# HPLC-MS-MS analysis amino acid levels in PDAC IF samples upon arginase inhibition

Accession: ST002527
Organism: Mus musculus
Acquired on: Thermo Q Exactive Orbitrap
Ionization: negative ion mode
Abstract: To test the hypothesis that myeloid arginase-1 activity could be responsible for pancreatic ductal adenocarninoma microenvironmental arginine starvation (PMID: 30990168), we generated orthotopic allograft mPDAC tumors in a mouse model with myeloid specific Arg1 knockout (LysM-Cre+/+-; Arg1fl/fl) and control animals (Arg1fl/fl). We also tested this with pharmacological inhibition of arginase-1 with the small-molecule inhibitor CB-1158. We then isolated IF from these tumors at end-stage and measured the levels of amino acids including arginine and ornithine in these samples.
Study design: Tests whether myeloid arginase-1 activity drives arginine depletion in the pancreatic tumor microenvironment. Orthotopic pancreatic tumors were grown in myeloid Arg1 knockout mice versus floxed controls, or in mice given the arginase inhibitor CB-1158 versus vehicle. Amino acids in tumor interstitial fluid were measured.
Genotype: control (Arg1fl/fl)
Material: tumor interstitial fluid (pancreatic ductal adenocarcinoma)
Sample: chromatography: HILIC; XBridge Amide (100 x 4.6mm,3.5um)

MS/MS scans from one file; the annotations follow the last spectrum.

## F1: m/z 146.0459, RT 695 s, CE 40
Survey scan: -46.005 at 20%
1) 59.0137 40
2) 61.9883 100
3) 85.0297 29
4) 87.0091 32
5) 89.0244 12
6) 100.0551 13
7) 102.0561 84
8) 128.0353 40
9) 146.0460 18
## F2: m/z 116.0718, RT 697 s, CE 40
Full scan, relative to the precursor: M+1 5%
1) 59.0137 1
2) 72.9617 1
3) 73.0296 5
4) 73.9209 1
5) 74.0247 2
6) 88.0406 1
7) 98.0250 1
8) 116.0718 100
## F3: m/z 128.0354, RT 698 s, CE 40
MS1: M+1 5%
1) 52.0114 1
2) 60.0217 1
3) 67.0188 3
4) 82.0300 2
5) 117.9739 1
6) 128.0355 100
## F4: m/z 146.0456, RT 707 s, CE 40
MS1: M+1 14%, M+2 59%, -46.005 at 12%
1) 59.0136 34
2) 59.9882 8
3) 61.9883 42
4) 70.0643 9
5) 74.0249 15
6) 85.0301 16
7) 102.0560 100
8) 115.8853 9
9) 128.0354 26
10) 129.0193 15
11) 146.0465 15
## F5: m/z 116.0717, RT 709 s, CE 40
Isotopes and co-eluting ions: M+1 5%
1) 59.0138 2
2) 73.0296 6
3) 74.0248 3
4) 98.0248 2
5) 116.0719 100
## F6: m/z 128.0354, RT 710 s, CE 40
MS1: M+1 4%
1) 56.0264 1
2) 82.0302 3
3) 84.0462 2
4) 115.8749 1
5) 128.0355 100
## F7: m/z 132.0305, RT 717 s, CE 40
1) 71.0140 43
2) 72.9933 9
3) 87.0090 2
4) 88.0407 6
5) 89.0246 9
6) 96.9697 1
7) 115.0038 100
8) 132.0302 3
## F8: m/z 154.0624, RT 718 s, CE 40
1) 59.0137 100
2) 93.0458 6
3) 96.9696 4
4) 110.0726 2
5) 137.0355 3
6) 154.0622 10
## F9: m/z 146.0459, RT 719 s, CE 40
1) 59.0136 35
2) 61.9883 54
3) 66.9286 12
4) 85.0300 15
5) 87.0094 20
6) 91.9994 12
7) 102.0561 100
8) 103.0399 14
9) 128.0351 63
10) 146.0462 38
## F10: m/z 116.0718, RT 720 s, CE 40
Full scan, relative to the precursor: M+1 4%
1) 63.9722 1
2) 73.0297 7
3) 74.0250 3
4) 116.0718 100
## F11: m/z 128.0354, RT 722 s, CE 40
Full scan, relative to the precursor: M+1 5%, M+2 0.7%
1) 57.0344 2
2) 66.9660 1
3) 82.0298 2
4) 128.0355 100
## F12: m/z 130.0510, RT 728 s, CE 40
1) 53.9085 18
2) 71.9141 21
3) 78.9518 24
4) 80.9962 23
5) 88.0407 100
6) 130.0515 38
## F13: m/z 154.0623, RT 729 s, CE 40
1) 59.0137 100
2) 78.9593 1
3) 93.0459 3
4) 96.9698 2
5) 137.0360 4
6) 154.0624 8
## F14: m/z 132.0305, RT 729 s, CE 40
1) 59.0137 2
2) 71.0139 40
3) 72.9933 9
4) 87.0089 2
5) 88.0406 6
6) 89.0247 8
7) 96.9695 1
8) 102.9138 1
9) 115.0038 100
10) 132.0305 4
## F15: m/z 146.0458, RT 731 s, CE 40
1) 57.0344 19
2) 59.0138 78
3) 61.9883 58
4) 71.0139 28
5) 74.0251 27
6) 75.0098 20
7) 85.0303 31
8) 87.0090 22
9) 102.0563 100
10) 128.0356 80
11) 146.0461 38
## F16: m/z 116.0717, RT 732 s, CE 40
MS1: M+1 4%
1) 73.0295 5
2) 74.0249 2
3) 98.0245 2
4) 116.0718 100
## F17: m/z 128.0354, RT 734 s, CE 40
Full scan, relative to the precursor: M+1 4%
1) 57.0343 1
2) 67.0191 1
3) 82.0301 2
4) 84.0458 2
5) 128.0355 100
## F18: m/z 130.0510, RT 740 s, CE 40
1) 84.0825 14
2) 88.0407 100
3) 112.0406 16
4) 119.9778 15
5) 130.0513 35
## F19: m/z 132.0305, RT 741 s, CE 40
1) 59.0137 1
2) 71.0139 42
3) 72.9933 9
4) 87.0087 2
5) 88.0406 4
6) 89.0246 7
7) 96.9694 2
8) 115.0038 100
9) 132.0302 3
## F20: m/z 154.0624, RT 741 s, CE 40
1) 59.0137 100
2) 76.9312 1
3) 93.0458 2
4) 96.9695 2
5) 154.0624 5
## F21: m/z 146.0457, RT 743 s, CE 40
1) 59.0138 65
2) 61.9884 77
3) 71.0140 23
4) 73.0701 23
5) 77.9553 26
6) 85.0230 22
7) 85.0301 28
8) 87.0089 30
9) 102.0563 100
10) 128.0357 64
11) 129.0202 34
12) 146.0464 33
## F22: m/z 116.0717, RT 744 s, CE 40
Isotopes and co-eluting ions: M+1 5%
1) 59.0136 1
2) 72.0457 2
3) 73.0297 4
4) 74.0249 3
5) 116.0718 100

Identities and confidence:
F1 (146.0459): Composition C5H8NO4-; not identified further.
Peak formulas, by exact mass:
- m/z 146.0460 C5H8NO4- (precursor)
- m/z 128.0353 C5H6NO3- loss of H2O
- m/z 102.0561 C4H8NO2- loss of CO2
- m/z 89.0244 C3H5O3- loss of C2H3NO
- m/z 87.0091 C3H3O3- loss of C2H5NO
- m/z 85.0297 C4H5O2- loss of CH3NO2
- m/z 59.0137 C2H3O2- loss of C3H5NO2
F2 (116.0718): Composition C5H10NO2-; not identified further.
Peak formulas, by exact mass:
- m/z 116.0718 C5H10NO2- (precursor)
- m/z 88.0406 C3H6NO2- loss of C2H4
- m/z 74.0247 C2H4NO2- loss of C3H6
- m/z 73.0296 C3H5O2- loss of C2H5N
- m/z 59.0137 C2H3O2- loss of C3H7N
F3 (128.0354): Composition C5H6NO3-; not identified further.
Peak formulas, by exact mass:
- m/z 128.0355 C5H6NO3- (precursor)
- m/z 82.0300 C4H4NO- loss of CH2O2
- m/z 67.0188 C4H3O- loss of CH3NO2
F4 (146.0456): Composition C5H8NO4-; not identified further. Class: Carboxylic acids and derivatives.
Peak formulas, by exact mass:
- m/z 146.0465 C5H8NO4- (precursor)
- m/z 129.0193 C5H5O4- loss of NH3
- m/z 128.0354 C5H6NO3- loss of H2O
- m/z 102.0560 C4H8NO2- loss of CO2
- m/z 85.0301 C4H5O2- loss of CH3NO2
- m/z 74.0249 C2H4NO2- loss of C3H4O2
- m/z 59.0136 C2H3O2- loss of C3H5NO2
F5 (116.0717): Composition C5H10NO2-; not identified further. Class: Carboxylic acids and derivatives.
Peak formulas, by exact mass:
- m/z 116.0719 C5H10NO2- (precursor)
- m/z 74.0248 C2H4NO2- loss of C3H6
- m/z 73.0296 C3H5O2- loss of C2H5N
- m/z 59.0138 C2H3O2- loss of C3H7N
F6 (128.0354): Composition C5H6NO3-; not identified further.
Peak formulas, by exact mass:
- m/z 128.0355 C5H6NO3- (precursor)
- m/z 84.0462 C4H6NO- loss of CO2
- m/z 82.0302 C4H4NO- loss of CH2O2
F7 (132.0305): Composition C4H6NO4-; not identified further. Class: Carboxylic acids and derivatives.
Peak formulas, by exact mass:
- m/z 132.0302 C4H6NO4- (precursor)
- m/z 115.0038 C4H3O4- loss of NH3
- m/z 89.0246 C3H5O3- loss of HNCO
- m/z 88.0407 C3H6NO2- loss of CO2
- m/z 72.9933 C2HO3- loss of C2H5NO
- m/z 71.0140 C3H3O2- loss of CH3NO2
F8 (154.0624): Composition C6H8N3O2-; not identified further.
Peak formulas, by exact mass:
- m/z 154.0622 C6H8N3O2- (precursor)
- m/z 93.0458 C5H5N2- loss of CH3NO2
- m/z 59.0137 C2H3O2- loss of C4H5N3
F9 (146.0459): Composition C5H8NO4-; not identified further. Class: Carboxylic acids and derivatives.
Peak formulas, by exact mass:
- m/z 146.0462 C5H8NO4- (precursor)
- m/z 128.0351 C5H6NO3- loss of H2O
- m/z 103.0399 C4H7O3- loss of HNCO
- m/z 102.0561 C4H8NO2- loss of CO2
- m/z 91.9994 CH2NO4- loss of C4H6
- m/z 87.0094 C3H3O3- loss of C2H5NO
- m/z 85.0300 C4H5O2- loss of CH3NO2
- m/z 59.0136 C2H3O2- loss of C3H5NO2
F10 (116.0718): Composition C5H10NO2-; not identified further.
Peak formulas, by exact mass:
- m/z 116.0718 C5H10NO2- (precursor)
- m/z 74.0250 C2H4NO2- loss of C3H6
- m/z 73.0297 C3H5O2- loss of C2H5N
F11 (128.0354): Composition C5H6NO3-; not identified further.
Peak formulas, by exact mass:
- m/z 128.0355 C5H6NO3- (precursor)
- m/z 82.0298 C4H4NO- loss of CH2O2
- m/z 57.0344 C3H5O- loss of C2HNO2
F12 (130.0510): Composition C5H8NO3-; not identified further.
Peak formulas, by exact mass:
- m/z 130.0515 C5H8NO3- (precursor)
- m/z 88.0407 C3H6NO2- loss of C2H2O
F13 (154.0623): Composition C6H8N3O2-; not identified further. Class: Carboxylic acids and derivatives.
Peak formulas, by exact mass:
- m/z 154.0624 C6H8N3O2- (precursor)
- m/z 137.0360 C6H5N2O2- loss of NH3
- m/z 59.0137 C2H3O2- loss of C4H5N3
F14 (132.0305): Composition C4H6NO4-; not identified further. Class: Carboxylic acids and derivatives.
Peak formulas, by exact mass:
- m/z 132.0305 C4H6NO4- (precursor)
- m/z 115.0038 C4H3O4- loss of NH3
- m/z 89.0247 C3H5O3- loss of HNCO
- m/z 88.0406 C3H6NO2- loss of CO2
- m/z 72.9933 C2HO3- loss of C2H5NO
- m/z 71.0139 C3H3O2- loss of CH3NO2
F15 (146.0458): Level 3: C5H9NO4 | [M-H]- | glutamic acid or isomer | NC(CCC(=O)O)C(=O)O.
Peak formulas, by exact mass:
- m/z 146.0461 C5H8NO4- (precursor)
- m/z 128.0356 C5H6NO3- loss of H2O
- m/z 102.0563 C4H8NO2- loss of CO2
- m/z 74.0251 C2H4NO2- loss of C3H4O2
- m/z 71.0139 C3H3O2- loss of C2H5NO2
- m/z 59.0138 C2H3O2- loss of C3H5NO2
- m/z 57.0344 C3H5O- loss of C2H3NO3
F16 (116.0717): Composition C5H10NO2-; not identified further.
Peak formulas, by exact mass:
- m/z 116.0718 C5H10NO2- (precursor)
- m/z 74.0249 C2H4NO2- loss of C3H6
- m/z 73.0295 C3H5O2- loss of C2H5N
F17 (128.0354): Composition C5H6NO3-; not identified further. Class: Carboxylic acids and derivatives.
Peak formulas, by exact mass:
- m/z 128.0355 C5H6NO3- (precursor)
- m/z 84.0458 C4H6NO- loss of CO2
- m/z 82.0301 C4H4NO- loss of CH2O2
- m/z 67.0191 C4H3O- loss of CH3NO2
- m/z 57.0343 C3H5O- loss of C2HNO2
F18 (130.0510): Composition C5H8NO3-; not identified further.
Peak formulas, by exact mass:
- m/z 130.0513 C5H8NO3- (precursor)
- m/z 112.0406 C5H6NO2- loss of H2O
- m/z 88.0407 C3H6NO2- loss of C2H2O
F19 (132.0305): Composition C4H6NO4-; not identified further.
Peak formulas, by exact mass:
- m/z 132.0302 C4H6NO4- (precursor)
- m/z 115.0038 C4H3O4- loss of NH3
- m/z 89.0246 C3H5O3- loss of HNCO
- m/z 72.9933 C2HO3- loss of C2H5NO
- m/z 71.0139 C3H3O2- loss of CH3NO2
F20 (154.0624): Composition C6H8N3O2-; not identified further. Class: Carboxylic acids and derivatives.
Peak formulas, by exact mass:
- m/z 154.0624 C6H8N3O2- (precursor)
- m/z 59.0137 C2H3O2- loss of C4H5N3
F21 (146.0457): Composition C5H8NO4-; not identified further. Class: Carboxylic acids and derivatives.
Peak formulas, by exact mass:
- m/z 146.0464 C5H8NO4- (precursor)
- m/z 129.0202 C5H5O4- loss of NH3
- m/z 128.0357 C5H6NO3- loss of H2O
- m/z 102.0563 C4H8NO2- loss of CO2
- m/z 87.0089 C3H3O3- loss of C2H5NO
- m/z 85.0301 C4H5O2- loss of CH3NO2
- m/z 71.0140 C3H3O2- loss of C2H5NO2
- m/z 59.0138 C2H3O2- loss of C3H5NO2
F22 (116.0717): Composition C5H10NO2-; not identified further.
Peak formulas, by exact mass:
- m/z 116.0718 C5H10NO2- (precursor)
- m/z 74.0249 C2H4NO2- loss of C3H6
- m/z 73.0297 C3H5O2- loss of C2H5N
- m/z 72.0457 C3H6NO- loss of C2H4O
- m/z 59.0136 C2H3O2- loss of C3H7N
